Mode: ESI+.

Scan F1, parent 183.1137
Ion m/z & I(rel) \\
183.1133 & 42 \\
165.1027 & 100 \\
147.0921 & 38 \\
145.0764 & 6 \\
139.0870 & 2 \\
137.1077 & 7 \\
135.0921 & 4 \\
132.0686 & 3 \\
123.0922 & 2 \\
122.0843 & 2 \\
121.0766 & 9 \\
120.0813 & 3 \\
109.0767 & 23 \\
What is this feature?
The ion is C9H15N2O2+. Confidence 0.98. It comes off at 101 s.
Annotated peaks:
- 109.0767 = C6H9N2+ loss of C3H6O2
- 121.0766 = C7H9N2+ loss of C2H6O2
- 135.0921 = C8H11N2+ loss of CH4O2
- 137.1077 = C8H13N2+ loss of CH2O2
- 147.0921 = C9H11N2+ loss of 2 H2O
- 165.1027 = C9H13N2O+ loss of H2O
- 183.1133 = C9H15N2O2+ precursor

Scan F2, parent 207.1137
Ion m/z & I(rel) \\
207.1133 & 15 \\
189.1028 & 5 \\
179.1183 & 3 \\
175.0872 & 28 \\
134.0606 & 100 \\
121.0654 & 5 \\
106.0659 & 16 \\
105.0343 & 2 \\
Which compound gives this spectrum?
The ion is C11H15N2O2+. Confidence 0.97. It comes off at 103 s.
Annotated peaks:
- 106.0659 = C7H8N+
- 121.0654 = C8H9O+ loss of C3H6N2O
- 134.0606 = C8H8NO+ loss of C3H7NO
- 175.0872 = C10H11N2O+ loss of CH4O
- 189.1028 = C11H13N2O+ loss of H2O
- 207.1133 = C11H15N2O2+ precursor

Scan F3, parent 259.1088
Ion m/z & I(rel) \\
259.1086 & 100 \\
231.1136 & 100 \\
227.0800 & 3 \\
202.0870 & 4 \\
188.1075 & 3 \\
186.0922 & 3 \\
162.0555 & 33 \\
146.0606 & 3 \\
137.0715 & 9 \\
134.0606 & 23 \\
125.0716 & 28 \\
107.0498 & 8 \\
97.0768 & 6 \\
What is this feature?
The ion is C14H15N2O3+. Likely class: Carboxylic acids and derivatives. Confidence 1.00. It comes off at 105 s.
Annotated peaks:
- 97.0768 = C5H9N2+
- 107.0498 = C7H7O+
- 125.0716 = C6H9N2O+
- 134.0606 = C8H8NO+
- 137.0715 = C7H9N2O+
- 162.0555 = C9H8NO2+ loss of C5H7NO
- 231.1136 = C13H15N2O2+ loss of CO
- 259.1086 = C14H15N2O3+ precursor

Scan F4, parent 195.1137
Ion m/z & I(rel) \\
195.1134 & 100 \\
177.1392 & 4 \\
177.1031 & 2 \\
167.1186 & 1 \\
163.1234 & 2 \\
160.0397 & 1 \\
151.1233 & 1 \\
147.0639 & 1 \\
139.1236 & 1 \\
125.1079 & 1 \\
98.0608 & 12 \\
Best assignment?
The ion is C10H15N2O2+. Confidence 0.99. It comes off at 106 s.
Annotated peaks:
- 98.0608 = C5H8NO+ loss of C5H7NO
- 125.1079 = C7H13N2+ loss of C3H2O2
- 139.1236 = C8H15N2+ loss of C2O2
- 151.1233 = C9H15N2+ loss of CO2
- 167.1186 = C9H15N2O+ loss of CO
- 177.1031 = C10H13N2O+ loss of H2O
- 195.1134 = C10H15N2O2+ precursor

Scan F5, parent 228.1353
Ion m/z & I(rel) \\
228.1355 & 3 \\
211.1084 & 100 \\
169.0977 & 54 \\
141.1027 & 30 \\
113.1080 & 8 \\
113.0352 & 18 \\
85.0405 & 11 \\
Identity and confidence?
C10H18N3O3+; most likely C10H17N3O3 as [M+H]+. No structure assigned. Confidence 0.89. It comes off at 108 s.
Annotated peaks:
- 85.0405 = C3H5N2O+
- 113.0352 = C4H5N2O2+
- 113.1080 = C6H13N2+
- 141.1027 = C7H13N2O+ loss of C3H5NO2
- 169.0977 = C8H13N2O2+ loss of C2H5NO
- 211.1084 = C10H15N2O3+ loss of NH3
- 228.1355 = C10H18N3O3+ precursor
Candidates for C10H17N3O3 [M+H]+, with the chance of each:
- Cordycedipeptide A, CCC(C)C1NC(=O)C(CC(N)=O)NC1=O: 31%
- CC(C)CC1NC(=O)C(CC(N)=O)NC1=O: 20%
- something else: 49%

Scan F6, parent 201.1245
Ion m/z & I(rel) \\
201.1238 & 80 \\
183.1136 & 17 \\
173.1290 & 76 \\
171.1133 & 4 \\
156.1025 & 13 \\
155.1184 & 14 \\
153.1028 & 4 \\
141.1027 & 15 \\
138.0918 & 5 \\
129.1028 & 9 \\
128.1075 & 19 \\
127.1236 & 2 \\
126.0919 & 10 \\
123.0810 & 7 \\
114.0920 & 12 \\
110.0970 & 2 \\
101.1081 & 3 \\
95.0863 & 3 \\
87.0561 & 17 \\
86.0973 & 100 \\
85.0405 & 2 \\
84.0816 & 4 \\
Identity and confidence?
The ion is C9H17N2O3+. Confidence 1.00. It comes off at 110 s.
Annotated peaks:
- 86.0973 = C5H12N+
- 87.0561 = C3H7N2O+
- 114.0920 = C6H12NO+ loss of C3H5NO2
- 123.0810 = C8H11O+ loss of CH6N2O2
- 126.0919 = C7H12NO+ loss of C2H5NO2
- 128.1075 = C7H14NO+ loss of C2H3NO2
- 129.1028 = C6H13N2O+ loss of C3H4O2
- 138.0918 = C8H12NO+ loss of CH5NO2
- 141.1027 = C7H13N2O+ loss of C2H4O2
- 155.1184 = C8H15N2O+ loss of CH2O2
- 156.1025 = C8H14NO2+ loss of CH3NO
- 173.1290 = C8H17N2O2+ loss of CO
- 183.1136 = C9H15N2O2+ loss of H2O
- 201.1238 = C9H17N2O3+ precursor

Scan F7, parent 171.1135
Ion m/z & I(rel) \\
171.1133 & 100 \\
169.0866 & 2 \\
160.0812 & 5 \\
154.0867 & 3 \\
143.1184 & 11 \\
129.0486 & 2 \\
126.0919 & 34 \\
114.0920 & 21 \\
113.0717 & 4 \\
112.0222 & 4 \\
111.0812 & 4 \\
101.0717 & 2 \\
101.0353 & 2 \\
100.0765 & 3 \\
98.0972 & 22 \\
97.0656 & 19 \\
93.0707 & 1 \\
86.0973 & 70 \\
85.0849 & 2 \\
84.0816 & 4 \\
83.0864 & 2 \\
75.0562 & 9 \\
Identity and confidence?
The ion is C8H15N2O2+. Confidence 1.00. It comes off at 112 s.
Annotated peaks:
- 75.0562 = C2H7N2O+ loss of C6H8O
- 84.0816 = C5H10N+ loss of C3H5NO2
- 86.0973 = C5H12N+ loss of C3H3NO2
- 97.0656 = C6H9O+ loss of C2H6N2O
- 98.0972 = C6H12N+ loss of C2H3NO2
- 100.0765 = C5H10NO+ loss of C3H5NO
- 111.0812 = C7H11O+ loss of CH4N2O
- 113.0717 = C5H9N2O+ loss of C3H6O
- 114.0920 = C6H12NO+ loss of C2H3NO
- 126.0919 = C7H12NO+ loss of CH3NO
- 143.1184 = C7H15N2O+ loss of CO
- 171.1133 = C8H15N2O2+ precursor

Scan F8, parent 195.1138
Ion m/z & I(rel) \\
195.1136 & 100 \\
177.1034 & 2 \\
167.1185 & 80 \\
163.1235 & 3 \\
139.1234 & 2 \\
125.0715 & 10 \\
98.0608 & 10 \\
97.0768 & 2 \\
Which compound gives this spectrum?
The ion is C10H15N2O2+. Confidence 1.00. It comes off at 113 s.
Annotated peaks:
- 98.0608 = C5H8NO+ loss of C5H7NO
- 125.0715 = C6H9N2O+ loss of C4H6O
- 167.1185 = C9H15N2O+ loss of CO
- 195.1136 = C10H15N2O2+ precursor

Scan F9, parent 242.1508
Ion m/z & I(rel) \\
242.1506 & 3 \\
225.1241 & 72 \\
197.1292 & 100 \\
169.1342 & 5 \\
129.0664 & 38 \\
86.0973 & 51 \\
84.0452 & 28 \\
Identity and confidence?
The ion is C11H20N3O3+. Likely class: Carboxylic acids and derivatives. Confidence 1.00. It comes off at 114 s.
Annotated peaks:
- 84.0452 = C4H6NO+
- 86.0973 = C5H12N+
- 129.0664 = C5H9N2O2+
- 169.1342 = C9H17N2O+ loss of C2H3NO2
- 197.1292 = C10H17N2O2+ loss of CH3NO
- 225.1241 = C11H17N2O3+ loss of NH3
- 242.1506 = C11H20N3O3+ precursor

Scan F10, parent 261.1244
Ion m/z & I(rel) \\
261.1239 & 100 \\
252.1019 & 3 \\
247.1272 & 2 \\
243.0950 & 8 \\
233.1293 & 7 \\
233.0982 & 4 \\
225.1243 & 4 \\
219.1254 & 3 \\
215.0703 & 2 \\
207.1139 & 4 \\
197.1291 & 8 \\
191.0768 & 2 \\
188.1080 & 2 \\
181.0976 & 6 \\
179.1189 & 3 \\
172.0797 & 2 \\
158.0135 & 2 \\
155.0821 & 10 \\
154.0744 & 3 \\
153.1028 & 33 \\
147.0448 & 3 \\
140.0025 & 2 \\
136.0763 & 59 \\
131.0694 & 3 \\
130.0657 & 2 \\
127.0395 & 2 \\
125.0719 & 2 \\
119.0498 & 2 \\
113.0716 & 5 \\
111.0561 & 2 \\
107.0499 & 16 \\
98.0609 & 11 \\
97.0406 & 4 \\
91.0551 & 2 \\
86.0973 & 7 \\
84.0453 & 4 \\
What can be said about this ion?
[M+H]+ of C14H16N2O3: cyclo(tyrosyl-prolyl), O=C1NC(Cc2ccc(O)cc2)C(=O)N2CCCC12, or an isomer much like it. Confidence 0.95. It comes off at 117 s.
Annotated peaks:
- 84.0453 = C4H6NO+
- 86.0973 = C5H12N+
- 97.0406 = C4H5N2O+
- 98.0609 = C5H8NO+
- 107.0499 = C7H7O+
- 113.0716 = C5H9N2O+
- 136.0763 = C8H10NO+
- 147.0448 = C9H7O2+
- 153.1028 = C8H13N2O+
- 155.0821 = C7H11N2O2+
- 179.1189 = C10H15N2O+ loss of C4H2O2
- 181.0976 = C9H13N2O2+ loss of C5H4O
- 207.1139 = C11H15N2O2+ loss of C3H2O
- 233.1293 = C13H17N2O2+ loss of CO
- 261.1239 = C14H17N2O3+ precursor
Candidates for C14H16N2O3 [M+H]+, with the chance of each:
- cyclo(tyrosyl-prolyl), O=C1NC(Cc2ccc(O)cc2)C(=O)N2CCCC12: 21%
- O=C1NC2CCCN(C2=O)C1Cc1ccc(O)cc1: 5%
- something else: 74%

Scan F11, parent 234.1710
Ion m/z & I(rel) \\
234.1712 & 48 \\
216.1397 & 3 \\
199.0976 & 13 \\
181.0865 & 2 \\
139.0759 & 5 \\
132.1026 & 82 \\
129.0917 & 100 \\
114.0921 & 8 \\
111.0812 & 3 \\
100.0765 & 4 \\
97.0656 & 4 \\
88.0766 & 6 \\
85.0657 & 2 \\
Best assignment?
C11H24NO4+; most likely C11H23NO4 as [M+H]+. No structure assigned. Confidence 0.97. It comes off at 120 s.
Annotated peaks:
- 88.0766 = C4H10NO+
- 97.0656 = C6H9O+
- 100.0765 = C5H10NO+
- 114.0921 = C6H12NO+
- 129.0917 = C7H13O2+
- 132.1026 = C6H14NO2+
- 139.0759 = C8H11O2+ loss of C3H13NO2
- 234.1712 = C11H24NO4+ precursor
Candidates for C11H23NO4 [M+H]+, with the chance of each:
- CCCCC(=O)OCCN(CCO)CCO (in silico): 10%
- CC(C)CC(=O)OCCN(CCO)CCO (in silico): 5%
- something else: 85%

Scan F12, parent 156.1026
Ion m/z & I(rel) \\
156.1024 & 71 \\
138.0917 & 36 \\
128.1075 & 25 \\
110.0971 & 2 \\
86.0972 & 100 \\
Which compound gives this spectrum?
C8H14NO2+; most likely C8H13NO2 as [M+H]+. No structure assigned. Confidence 0.87. It comes off at 123 s.
Annotated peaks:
- 86.0972 = C5H12N+ loss of C3H2O2
- 128.1075 = C7H14NO+ loss of CO
- 138.0917 = C8H12NO+ loss of H2O
- 156.1024 = C8H14NO2+ precursor

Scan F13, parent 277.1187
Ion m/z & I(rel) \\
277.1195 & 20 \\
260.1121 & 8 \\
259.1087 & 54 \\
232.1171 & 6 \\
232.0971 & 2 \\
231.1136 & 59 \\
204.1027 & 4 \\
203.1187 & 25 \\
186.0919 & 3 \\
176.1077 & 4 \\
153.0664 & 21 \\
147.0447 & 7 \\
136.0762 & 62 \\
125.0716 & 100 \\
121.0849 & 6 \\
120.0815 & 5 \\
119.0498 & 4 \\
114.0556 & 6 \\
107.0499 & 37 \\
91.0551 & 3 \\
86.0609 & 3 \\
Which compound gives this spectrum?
C14H17N2O4+; most likely C14H16N2O4 as [M+H]+. No structure assigned. Likely class: Carboxylic acids and derivatives. Confidence 0.99. It comes off at 123 s.
Annotated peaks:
- 107.0499 = C7H7O+
- 114.0556 = C5H8NO2+
- 120.0815 = C8H10N+
- 125.0716 = C6H9N2O+
- 136.0762 = C8H10NO+
- 147.0447 = C9H7O2+
- 153.0664 = C7H9N2O2+
- 203.1187 = C12H15N2O+ loss of C2H2O3
- 231.1136 = C13H15N2O2+ loss of CH2O2
- 259.1087 = C14H15N2O3+ loss of H2O
- 277.1195 = C14H17N2O4+ precursor

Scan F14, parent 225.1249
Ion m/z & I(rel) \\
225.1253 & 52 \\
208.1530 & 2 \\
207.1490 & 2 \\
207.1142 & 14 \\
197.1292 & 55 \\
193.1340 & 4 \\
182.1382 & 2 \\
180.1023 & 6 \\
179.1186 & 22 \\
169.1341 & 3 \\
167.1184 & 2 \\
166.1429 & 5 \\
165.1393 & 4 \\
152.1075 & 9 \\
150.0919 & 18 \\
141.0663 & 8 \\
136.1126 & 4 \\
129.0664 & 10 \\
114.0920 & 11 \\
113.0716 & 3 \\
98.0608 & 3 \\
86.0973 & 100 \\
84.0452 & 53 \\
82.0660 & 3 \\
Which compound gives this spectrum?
The ion is C11H17N2O3+. Confidence 1.00. It comes off at 123 s.
Annotated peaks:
- 84.0452 = C4H6NO+
- 86.0973 = C5H12N+
- 114.0920 = C6H12NO+
- 129.0664 = C5H9N2O2+ loss of C6H8O
- 141.0663 = C6H9N2O2+ loss of C5H8O
- 150.0919 = C9H12NO+ loss of C2H5NO2
- 152.1075 = C9H14NO+ loss of C2H3NO2
- 179.1186 = C10H15N2O+ loss of CH2O2
- 180.1023 = C10H14NO2+ loss of CH3NO
- 197.1292 = C10H17N2O2+ loss of CO
- 207.1142 = C11H15N2O2+ loss of H2O
- 225.1253 = C11H17N2O3+ precursor
Candidates, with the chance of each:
- Pyroglutamylleucine, CC(C)CC(NC(=O)C1CCC(=O)N1)C(=O)O as [M+H-H2O]+: 14%
- CC(C)CC1NC(=O)C(CCC(=O)O)NC1=O as [M+H-H2O]+: 13%
- CC(C)CC1NC(=O)C2CC(=O)CN2C1=O as [M+H]+ (in silico): 3%
- something else: 70%

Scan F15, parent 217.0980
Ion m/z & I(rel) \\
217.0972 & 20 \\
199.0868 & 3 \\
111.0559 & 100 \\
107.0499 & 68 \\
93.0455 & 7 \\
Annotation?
C12H13N2O2+; most likely C12H12N2O2 as [M+H]+. No structure assigned. Confidence 0.94. It comes off at 126 s.
Annotated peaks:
- 93.0455 = C5H5N2+
- 107.0499 = C7H7O+
- 111.0559 = C5H7N2O+
- 217.0972 = C12H13N2O2+ precursor

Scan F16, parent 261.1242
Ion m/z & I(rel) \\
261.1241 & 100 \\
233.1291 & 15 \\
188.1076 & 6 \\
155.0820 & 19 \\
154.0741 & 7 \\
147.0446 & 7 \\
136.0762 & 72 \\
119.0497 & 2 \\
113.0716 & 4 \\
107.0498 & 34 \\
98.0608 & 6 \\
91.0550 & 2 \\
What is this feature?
C14H16N2O3, [M+H]+: cyclo(tyrosyl-prolyl) or an isomer (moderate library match). C1(Cc2ccc(O)cc2)N=C(O)C2CCCN2C1=O. It comes off at 128 s.
Annotated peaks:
- 98.0608 = C5H8NO+
- 107.0498 = C7H7O+
- 113.0716 = C5H9N2O+
- 119.0497 = C8H7O+
- 136.0762 = C8H10NO+
- 147.0446 = C9H7O2+
- 154.0741 = C7H10N2O2+•
- 155.0820 = C7H11N2O2+
- 188.1076 = C12H14NO+ loss of C2H3NO2
- 233.1291 = C13H17N2O2+ loss of CO
- 261.1241 = C14H17N2O3+ precursor

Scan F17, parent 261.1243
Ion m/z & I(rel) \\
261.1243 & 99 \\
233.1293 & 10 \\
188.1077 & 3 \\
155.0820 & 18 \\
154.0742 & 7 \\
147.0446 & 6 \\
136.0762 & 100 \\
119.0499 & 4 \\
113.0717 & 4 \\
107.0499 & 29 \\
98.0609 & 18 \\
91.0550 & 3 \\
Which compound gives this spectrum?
Neutral formula C14H16N2O3 ([M+H]+); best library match cyclo(tyrosyl-prolyl), SMILES O=C1C(Cc2ccc(O)cc2)N=C(O)C2CCCN12. It comes off at 136 s.
Annotated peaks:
- 98.0609 = C5H8NO+
- 107.0499 = C7H7O+ hydroxybenzyl
- 113.0717 = C5H9N2O+
- 119.0499 = C8H7O+
- 136.0762 = C8H10NO+ tyrosine immonium
- 147.0446 = C9H7O2+
- 155.0820 = C7H11N2O2+ from *C1N=C(O)C2CCCN2C1=O
- 188.1077 = C12H14NO+ loss of C2H3NO2
- 233.1293 = C13H17N2O2+ loss of CO
- 261.1243 = C14H17N2O3+ precursor

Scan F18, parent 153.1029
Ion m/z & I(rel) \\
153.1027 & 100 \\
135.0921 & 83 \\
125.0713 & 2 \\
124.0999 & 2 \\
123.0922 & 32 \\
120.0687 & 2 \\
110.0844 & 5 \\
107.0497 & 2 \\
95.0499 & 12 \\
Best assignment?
The ion is C8H13N2O+. Confidence 1.00. It comes off at 137 s.
Annotated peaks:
- 95.0499 = C6H7O+ loss of C2H6N2
- 123.0922 = C7H11N2+ loss of CH2O
- 135.0921 = C8H11N2+ loss of H2O
- 153.1027 = C8H13N2O+ precursor

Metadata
The study covers: Epicoccum, Bacillus
MS platform: Q Exactive
Preparation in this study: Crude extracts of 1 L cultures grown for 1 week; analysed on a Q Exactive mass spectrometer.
Material: crude extract of culture
Time: 1 week
Title: Florida Citrus Strains crude extracts - 02212020
Keywords: citrus
